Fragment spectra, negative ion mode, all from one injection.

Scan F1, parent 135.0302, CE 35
1. 44.998=7 "CHO2-"
2. 59.013=21 "C2H3O2-"
3. 71.013=7 "C3H3O2-"
4. 75.008=100 "C2H3O3-"
5. 78.959=7
6. 89.024=4 "C3H5O3-"
7. 96.969=4
8. 99.925=86
9. 135.029=12 "C4H7O5- (precursor)"
-> Composition C4H7O5-; not identified further. Confidence 1.00. It comes off at 1.1 min.

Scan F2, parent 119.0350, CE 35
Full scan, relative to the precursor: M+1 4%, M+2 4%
1. 43.018=11 "C2H3O-"
2. 44.998=25 "CHO2-"
3. 56.998=5 "C2HO2-"
4. 59.013=6 "C2H3O2-"
5. 72.993=12 "C2HO3-"
6. 73.029=10 "C3H5O2-"
7. 75.008=100 "C2H3O3-"
8. 101.924=11
9. 101.930=4
10. 119.034=41 "C4H7O4- (precursor)"
-> Composition C4H7O4-; not identified further. Confidence 1.00. It comes off at 1.4 min.

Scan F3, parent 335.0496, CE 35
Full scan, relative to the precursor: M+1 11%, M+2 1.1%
1. 96.020=6 "C3H2N3O-"
2. 124.015=17 "C4H2N3O2-"
3. 167.020=100 "C5H3N4O3-"
-> Composition C10H7N8O6-; not identified further. Confidence 0.95. It comes off at 1.5 min.

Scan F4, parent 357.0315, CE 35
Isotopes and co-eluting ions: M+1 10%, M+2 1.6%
1. 96.020=5 "C3H2N3O-"
2. 124.015=14 "C4H2N3O2-"
3. 167.020=100 "C5H3N4O3-"
-> Composition C10H6N8NaO6-; not identified further. Another ion of the same compound would help confirm this. Confidence 0.96. It comes off at 1.5 min.

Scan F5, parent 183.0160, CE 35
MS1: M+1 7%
1. 41.998=100 "CNO-"
2. 69.009=10 "C2HN2O-"
3. 97.004=12 "C3HN2O2-"
-> Ion C5H3N4O4-, likely [M-H]- of C5H4N4O4; structure open. Confidence 0.99. It comes off at 1.5 min.
Candidates for C5H4N4O4 [M-H]-, with the chance of each: 1,3,6,8-Tetraazaspiro[4.4]nonane-2,4,7,9-tetrone, O=C1NC(=O)C2(N1)NC(=O)NC2=O, p=0.24; 5-Hydroxyisourate, O=C1N=C(O)C2(O)NC(O)=NC2=N1, p=0.18; O=C1NC(=O)C23NC(=O)NC2(N1)O3, p=0.08; 4-hydroxy-3,9-dihydropurine-2,6,8-trione, O=C1N=C2C(=O)NC(=O)NC2(O)N1, p=0.03; not listed, p=0.47

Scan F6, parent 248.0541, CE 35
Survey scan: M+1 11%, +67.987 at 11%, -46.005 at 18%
1. 44.998=12 "CHO2-"
2. 68.995=24 "CH2NaO2-"
3. 72.009=33 "C2H2NO2-"
4. 74.024=5 "C2H4NO2-"
5. 93.034=24 "C6H5O-"
6. 96.960=87
7. 106.042=7
8. 107.050=17 "C7H7O-"
9. 112.985=20 "C2H2NaO4-"
10. 119.050=52 "C8H7O-"
11. 128.035=12 "C5H6NO3-"
12. 163.039=30 "C9H7O3-"
13. 180.066=100 "C9H10NO3-"
14. 202.048=11 "C9H9NNaO3-"
-> Composition C10H11NNaO5-; not identified further. Another ion of the same compound would help confirm this. Confidence 0.98. It comes off at 1.7 min.

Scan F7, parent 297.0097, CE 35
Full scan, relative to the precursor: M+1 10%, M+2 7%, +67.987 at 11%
1. 96.940=17
2. 103.039=100 "C4H7O3-"
3. 114.951=45
4. 128.967=18
5. 136.972=42 "C2HO7-"
6. 150.987=14 "C3H3O7-"
7. 154.982=19 "C2H3O8-"
8. 166.982=93 "C3H3O8-"
9. 177.003=31 "C5H5O7-"
10. 179.019=28 "C5H7O7-"
11. 182.977=64 "C3H3O9-"
12. 209.029=40 "C6H9O8-"
13. 223.008=41 "C6H7O9-"
14. 253.019=57 "C7H9O10-"
-> Ion C8H9O12-; neutral C8H10O12, RDBE 4; structure open. It comes off at 2.6 min.

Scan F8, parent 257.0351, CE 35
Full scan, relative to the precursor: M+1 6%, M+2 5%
1. 57.975=69 "CNS-"
2. 92.025=32 "C4H2N3-"
3. 96.986=41 "C3HN2S-"
4. 100.003=100 "C3H2NO3-"
5. 108.020=39 "C4H2N3O-"
6. 114.951=33
7. 122.970=33
8. 132.917=29
9. 138.964=46
10. 149.046=66 "C6H5N4O-"
11. 151.923=28
12. 182.954=30
13. 219.844=39
14. 221.841=54
-> Ion C8H9N4O4S-, likely [M-H]- of C8H10N4O4S; structure open. Confidence 0.96. It comes off at 2.7 min.
Candidates for C8H10N4O4S [M-H]-, with the chance of each: CON=C(C(=O)NCC(=O)O)c1csc(N)n1 (in silico), p=0.15; not listed, p=0.85

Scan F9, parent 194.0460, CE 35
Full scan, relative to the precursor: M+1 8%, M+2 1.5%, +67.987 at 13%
1. 41.998=21 "CNO- cyanate"
2. 74.024=67 "C2H4NO2- glycinate"
3. 93.034=100 "C6H5O-"
4. 100.003=57 "C3H2NO3-"
-> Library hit: 4-Hydroxyhippuric acid; C9H9NO4; [M-H]-; O=C(O)CNC(=O)c1ccc(O)cc1. It comes off at 5.5 min.

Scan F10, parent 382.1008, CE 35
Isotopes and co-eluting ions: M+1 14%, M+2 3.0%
1. 71.013=10 "C3H3O2-"
2. 115.003=20 "C4H3O4-"
3. 134.047=100 "C5H4N5- deprotonated adenine"
4. 162.078=9 "C7H8N5-"
5. 206.067=31 "C8H8N5O2-"
-> S-N6-succinyladenosine, C14H17N5O8, [M-H]-, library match (level 2). SMILES O=C(O)CC(Nc1ncnc2c1ncn2C1OC(CO)C(O)C1O)C(=O)O. It comes off at 5.6 min.

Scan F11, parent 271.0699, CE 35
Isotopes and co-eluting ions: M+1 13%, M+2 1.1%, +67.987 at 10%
1. 74.024=52 "C2H4NO2-"
2. 116.050=100 "C8H6N-"
3. 130.066=12 "C9H8N-"
4. 142.066=20 "C10H8N-"
5. 159.092=11 "C10H11N2-"
6. 203.082=59 "C11H11N2O2-"
7. 225.064=11 "C11H10N2NaO2-"
-> Composition C12H12N2NaO4-; not identified further. Another ion of the same compound would help confirm this. Confidence 0.98. It comes off at 5.8 min.

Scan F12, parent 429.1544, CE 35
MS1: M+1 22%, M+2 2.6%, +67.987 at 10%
1. 74.024=12 "C2H4NO2-"
2. 116.050=32 "C8H6N-"
3. 130.066=9 "C9H8N-"
4. 142.066=9 "C10H8N-"
5. 159.092=12 "C10H11N2-"
6. 203.082=100 "C11H11N2O2-"
7. 204.085=4
8. 225.064=51 "C11H10N2NaO2-"
-> Composition C22H22N4NaO4-; not identified further. Another ion of the same compound would help confirm this. Confidence 0.97. It comes off at 5.8 min.

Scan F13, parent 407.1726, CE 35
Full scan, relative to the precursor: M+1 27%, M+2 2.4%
1. 57.975=9
2. 74.024=16 "C2H4NO2-"
3. 116.050=32 "C8H6N-"
4. 142.065=10 "C10H8N-"
5. 150.030=4 "C6H4N3O2-"
6. 159.092=11 "C10H11N2-"
7. 174.918=28
8. 192.928=11
9. 202.912=9
10. 203.082=100 "C11H11N2O2-"
11. 204.085=5
12. 220.923=6
13. 360.996=6
-> Composition C22H23N4O4-; not identified further. Confidence 0.99. It comes off at 5.8 min.

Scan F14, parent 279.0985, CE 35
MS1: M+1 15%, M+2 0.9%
1. 72.009=20 "C2H2NO2-"
2. 87.056=11 "C3H7N2O-"
3. 91.055=22 "C7H7-"
4. 109.016=23 "C5H3NO2-•"
5. 110.024=10 "C5H4NO2-"
6. 113.035=39 "C4H5N2O2-"
7. 118.066=13 "C8H8N-"
8. 126.043=93 "C5H6N2O2-•"
9. 147.045=46 "C9H7O2-"
10. 148.076=16 "C9H10NO-"
11. 164.071=100 "C9H10NO2-"
12. 175.087=17 "C10H11N2O-"
13. 194.889=11
14. 217.097=14 "C12H13N2O2-"
-> [M-H]- of Asp-Phe (C13H16N2O5); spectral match. NC(CC(=O)O)C(=O)NC(Cc1ccccc1)C(=O)O. It comes off at 5.8 min.

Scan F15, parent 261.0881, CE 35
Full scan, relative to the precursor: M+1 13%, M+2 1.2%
1. 82.029=8 "C4H4NO-"
2. 83.931=6
3. 91.055=5 "C7H7-"
4. 99.925=8
5. 102.933=16
6. 109.016=17 "C5H3NO2-•"
7. 110.024=15 "C5H4NO2-"
8. 113.035=39 "C4H5N2O2-"
9. 126.043=100 "C5H6N2O2-•"
10. 148.076=12 "C9H10NO-"
11. 175.087=9 "C10H11N2O-"
12. 200.071=4 "C12H10NO2-"
13. 217.098=7 "C12H13N2O2-"
-> Ion C13H13N2O4-, likely [M-H]- of C13H14N2O4; structure open. Confidence 0.91. It comes off at 5.8 min.
Candidates for C13H14N2O4 [M-H]-, with the chance of each: O=C(O)CC1NC(=O)C(Cc2ccccc2)NC1=O, p=0.31; 2-(3-amino-2,5-dioxopyrrolidin-1-yl)-3-phenylpropanoic acid, NC1CC(=O)N(C(Cc2ccccc2)C(=O)O)C1=O, p=0.12; not listed, p=0.57

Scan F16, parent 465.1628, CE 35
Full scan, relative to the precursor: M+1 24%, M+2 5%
1. 109.016=57 "C5H3NO2-•"
2. 127.051=7 "C5H7N2O2-"
3. 158.093=4 "C6H12N3O2-"
4. 166.061=75 "C7H8N3O2-"
5. 171.040=9 "C6H7N2O4-"
6. 174.955=5
7. 184.072=100 "C7H10N3O3-"
8. 202.082=66 "C7H12N3O4-"
9. 244.061=17 "C13H10NO4-"
10. 300.082=5 "C11H14N3O7-"
11. 447.151=8 "C20H23N4O8-"
-> Ion C20H25N4O9-, likely [M-H]- of C20H26N4O9; structure open. Class: Polypeptides. Confidence 0.99. It comes off at 6.0 min.
Candidates for C20H26N4O9 [M-H]-, with the chance of each: NC(CCC(=O)O)C(=O)NCC(=O)NC(CC(=O)O)C(=O)NC(Cc1ccccc1)C(=O)O (in silico), p=0.17; not listed, p=0.83

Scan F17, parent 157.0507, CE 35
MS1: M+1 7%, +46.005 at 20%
1. 41.003=10 "C2HO-"
2. 41.998=10
3. 43.019=35 "C2H3O-"
4. 44.998=21 "CHO2-"
5. 53.967=6
6. 59.014=10 "C2H3O2-"
7. 61.940=6
8. 68.995=7
9. 81.054=6
10. 89.024=100 "C3H5O3-"
11. 92.995=10
12. 95.050=10 "C6H7O-"
13. 113.060=29 "C6H9O2-"
-> Ion C7H9O4-, likely [M-H]- of C7H10O4; structure open. Confidence 0.96. It comes off at 6.0 min.

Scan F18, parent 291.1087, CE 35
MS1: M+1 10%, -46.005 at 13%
1. 55.019=11 "C3H3O-"
2. 57.034=30 "C3H5O-"
3. 59.013=19 "C2H3O2-"
4. 71.013=22 "C3H3O2-"
5. 72.993=8 "C2HO3-"
6. 75.008=99 "C2H3O3-"
7. 85.029=100 "C4H5O2-"
8. 87.008=15 "C3H3O3-"
9. 95.013=12 "C5H3O2-"
10. 99.008=10 "C4H3O3-"
11. 100.933=10
12. 113.024=49 "C5H5O3-"
13. 113.060=17 "C6H9O2-"
14. 291.107=24 "C12H19O8- (precursor)"
-> Composition C12H19O8-; not identified further. Confidence 1.00. It comes off at 6.0 min.

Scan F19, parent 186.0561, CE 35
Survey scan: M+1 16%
1. 41.011=5
2. 130.922=7
3. 142.066=100 "C10H8N-"
4. 160.098=5
5. 166.966=5
6. 173.074=6
-> Ion C11H8NO2-, likely [M-H]- of C11H9NO2; structure open. Confidence 0.99. It comes off at 6.2 min.
Candidates for C11H9NO2 [M-H]-, with the chance of each: 3-amino-2-naphthoic acid, Nc1cc2ccccc2cc1C(=O)O, p=0.21; Indoleacrylic acid, O=C(O)C=Cc1c[nH]c2ccccc12, p=0.04; not listed, p=0.75

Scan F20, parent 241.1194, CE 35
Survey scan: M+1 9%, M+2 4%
1. 68.995=7
2. 84.045=10 "C4H6NO-"
3. 92.995=6
4. 101.071=5 "C4H9N2O-"
5. 109.040=9 "C5H5N2O-"
6. 116.947=7
7. 116.995=6
8. 127.051=39 "C5H7N2O2-"
9. 128.035=10 "C5H6NO3-"
10. 137.002=9
11. 145.061=100 "C5H9N2O3-"
12. 194.881=5
13. 227.253=4
-> Ion C11H17N2O4-, likely [M-H]- of C11H18N2O4; structure open. Confidence 0.95. It comes off at 6.6 min.
Candidates for C11H18N2O4 [M-H]-, with the chance of each: CCC=CCC(=O)NC(CCC(N)=O)C(=O)O (in silico), p=0.12; not listed, p=0.88

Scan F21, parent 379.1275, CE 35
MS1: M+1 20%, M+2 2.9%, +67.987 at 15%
1. 71.025=47 "C2H3N2O-"
2. 91.055=46 "C7H7-"
3. 118.066=5 "C8H8N-"
4. 146.060=18 "C9H8NO-"
5. 147.044=48 "C9H7O2-"
6. 163.087=21 "C9H11N2O-"
7. 164.071=56 "C9H10NO2-"
8. 174.955=6
9. 175.087=64 "C10H11N2O-"
10. 250.123=6 "C17H16NO-"
11. 311.139=100 "C18H19N2O3-"
12. 312.142=4
-> [M-H+HCOONa]- of C18H20N2O3: Phe-Phe, NC(Cc1ccccc1)C(=O)NC(Cc1ccccc1)C(=O)O, or an isomer much like it. Another ion of the same compound would help confirm this. Confidence 0.93. It comes off at 6.7 min.

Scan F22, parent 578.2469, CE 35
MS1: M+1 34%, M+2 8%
1. 96.009=31 "C4H2NO2-"
2. 98.024=32 "C4H4NO2-"
3. 130.087=24 "C6H12NO2-"
4. 138.092=9 "C8H12NO-"
5. 166.061=81 "C7H8N3O2-"
6. 184.072=100 "C7H10N3O3-"
7. 200.071=11 "C12H10NO2-"
8. 202.082=50 "C7H12N3O4-"
9. 216.138=19 "C14H18NO-"
10. 259.144=11 "C15H19N2O2-"
11. 260.128=27 "C15H18NO3-"
12. 357.144=68 "C19H21N2O5-"
13. 560.234=15 "C26H34N5O9-"
14. 578.245=12 "C26H36N5O10- (precursor)"
-> Best ion formula, uncertain: C26H36N5O10-. Confidence 0.51. It comes off at 6.7 min.

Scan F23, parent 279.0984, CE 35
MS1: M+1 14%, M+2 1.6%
1. 74.024=7 "C2H4NO2-"
2. 92.050=33 "C6H6N-"
3. 93.034=100 "C6H5O-"
4. 127.051=13 "C5H7N2O2-"
5. 128.035=5 "C5H6NO3-"
6. 145.061=13 "C5H9N2O3-"
7. 159.092=13 "C10H11N2-"
8. 177.103=7 "C10H13N2O-"
9. 279.097=4 "C13H15N2O5- (precursor)"
-> Ion C13H15N2O5-, likely [M-H]- of C13H16N2O5; structure open. Confidence 1.00. It comes off at 6.7 min.
Candidates for C13H16N2O5 [M-H]-, with the chance of each: 5-amino-5-oxo-2-[(2-phenoxyacetyl)amino]pentanoic acid, NC(=O)CCC(NC(=O)COc1ccccc1)C(=O)O (in silico), p=0.22; not listed, p=0.78

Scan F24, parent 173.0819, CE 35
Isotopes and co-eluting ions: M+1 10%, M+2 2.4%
1. 44.998=9 "CHO2-"
2. 57.034=20 "C3H5O-"
3. 83.050=25 "C5H7O-"
4. 84.957=24
5. 98.936=8
6. 100.952=20
7. 109.065=6 "C7H9O-"
8. 111.081=100 "C7H11O-"
9. 116.947=62
10. 128.878=5
11. 128.947=7
12. 129.091=7 "C7H13O2-"
13. 144.942=5
14. 173.081=13 "C8H13O4- (precursor)"
-> Ion C8H13O4-, likely [M-H]- of C8H14O4; structure open. Class: Fatty Acyls. Confidence 0.98. It comes off at 6.8 min.
Candidates for C8H14O4 [M-H]-, with the chance of each: Suberic acid, O=C(O)CCCCCCC(=O)O, p=0.45; not listed, p=0.55

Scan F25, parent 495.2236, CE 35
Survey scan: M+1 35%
1. 59.013=76 "C2H3O2-"
2. 71.014=36 "C3H3O2-"
3. 72.993=45 "C2HO3-"
4. 75.008=29 "C2H3O3-"
5. 85.029=50 "C4H5O2-"
6. 87.008=24 "C3H3O3-"
7. 103.003=20 "C3H3O4-"
8. 110.982=21
9. 113.024=100 "C5H5O3-"
10. 131.034=28 "C5H7O4-"
11. 193.035=74 "C6H9O7-"
12. 319.190=49 "C19H27O4-"
13. 459.927=20
14. 495.222=62 "C25H35O10- (precursor)"
-> Ion C25H35O10-, likely [M-H]- of C25H36O10; structure open. Confidence 0.94. It comes off at 6.9 min.

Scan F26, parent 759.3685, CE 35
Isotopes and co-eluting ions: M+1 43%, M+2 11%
1. 96.009=33 "C4H2NO2-"
2. 98.024=21 "C4H4NO2-"
3. 109.016=8
4. 110.024=9 "C5H4NO2-"
5. 113.035=24 "C4H5N2O2-"
6. 118.066=15 "C8H8N-"
7. 147.044=9 "C9H7O2-"
8. 164.071=20 "C9H10NO2-"
9. 170.093=100 "C7H12N3O2-"
10. 217.097=7 "C12H13N2O2-"
11. 261.087=12 "C13H13N2O4-"
12. 462.234=20 "C22H32N5O6-"
13. 479.262=16
14. 759.366=21 "C35H51N8O11- (precursor)"
-> Ion C35H51N8O11-, likely [M-H]- of C35H52N8O11; structure open. Confidence 0.92. It comes off at 6.9 min.

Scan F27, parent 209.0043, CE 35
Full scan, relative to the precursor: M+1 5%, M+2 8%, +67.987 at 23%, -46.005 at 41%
1. 44.998=54 "CHO2-"
2. 62.988=9 "CFO2-"
3. 68.995=18 "CF3-"
4. 76.949=14
5. 92.995=45 "C3F3-"
6. 104.995=100 "C4F3-"
7. 120.990=11 "C4F3O-"
8. 125.001=31 "C4HF4-"
9. 127.870=20
10. 145.008=27 "C4H2F5-"
11. 193.157=9
12. 202.196=8
-> Composition C5H3F6O2-; not identified further. Confidence 0.98. It comes off at 6.9 min.

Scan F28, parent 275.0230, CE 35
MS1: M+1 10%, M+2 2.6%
1. 73.029=11 "C3H5O2-"
2. 92.026=63 "C6H4O-•"
3. 93.034=11 "C6H5O-"
4. 121.029=4 "C7H5O2-"
5. 136.016=21 "C7H4O3-•"
6. 137.024=7 "C7H5O3-"
7. 185.884=8
8. 195.065=100 "C10H11O4-"
9. 275.022=4 "C10H11O7S- (precursor)"
-> Ion C10H11O7S-, likely [M-H]- of C10H12O7S; structure open. Confidence 0.99. It comes off at 6.9 min.
Candidates for C10H12O7S [M-H]-, with the chance of each: COCCOC(=O)c1ccc(OS(=O)(=O)O)cc1 (in silico), p=0.12; not listed, p=0.88

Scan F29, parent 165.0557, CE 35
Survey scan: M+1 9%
1. 40.050=6
2. 44.998=46 "CHO2-"
3. 72.993=100 "C2HO3-"
4. 78.959=19
5. 78.999=8
6. 96.960=7
7. 96.969=7
8. 101.039=10 "C8H5-"
9. 108.937=23
10. 119.050=58 "C8H7O-"
11. 121.029=18 "C7H5O2-"
12. 136.932=13
13. 147.044=69 "C9H7O2-"
14. 165.055=15 "C9H9O3- (precursor)"
-> Composition C9H9O3-; not identified further. Class: Phenylpropanoic acids. Confidence 1.00. It comes off at 7.0 min.

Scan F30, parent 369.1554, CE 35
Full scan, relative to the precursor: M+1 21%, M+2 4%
1. 57.034=5 "C3H5O-"
2. 59.013=22 "C2H3O2-"
3. 71.013=16 "C3H3O2-"
4. 75.008=12 "C2H3O3-"
5. 85.029=29 "C4H5O2-"
6. 87.008=8 "C3H3O3-"
7. 95.013=12 "C5H3O2-"
8. 99.008=15 "C4H3O3-"
9. 113.024=52 "C5H5O3-"
10. 117.019=5 "C4H5O4-"
11. 129.019=4 "C5H5O4-"
12. 175.024=6 "C6H7O6-"
13. 193.122=100 "C12H17O2-"
14. 369.154=7 "C18H25O8- (precursor)"
-> Ion C18H25O8-, likely [M-H]- of C18H26O8; structure open. Confidence 0.99. It comes off at 7.0 min.

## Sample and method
Sample origin: Homo sapiens
Acquired on: Thermo Orbitrap Fusion Lumos Tribrid
Method: reversed-phase negative
Treatment: CD19 CAR T cell therapy
Clinical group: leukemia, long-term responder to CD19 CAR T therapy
Time: day 28 after CAR T infusion
Material: bone marrow serum
Sample metadata: sample source: Bone marrow serum
Data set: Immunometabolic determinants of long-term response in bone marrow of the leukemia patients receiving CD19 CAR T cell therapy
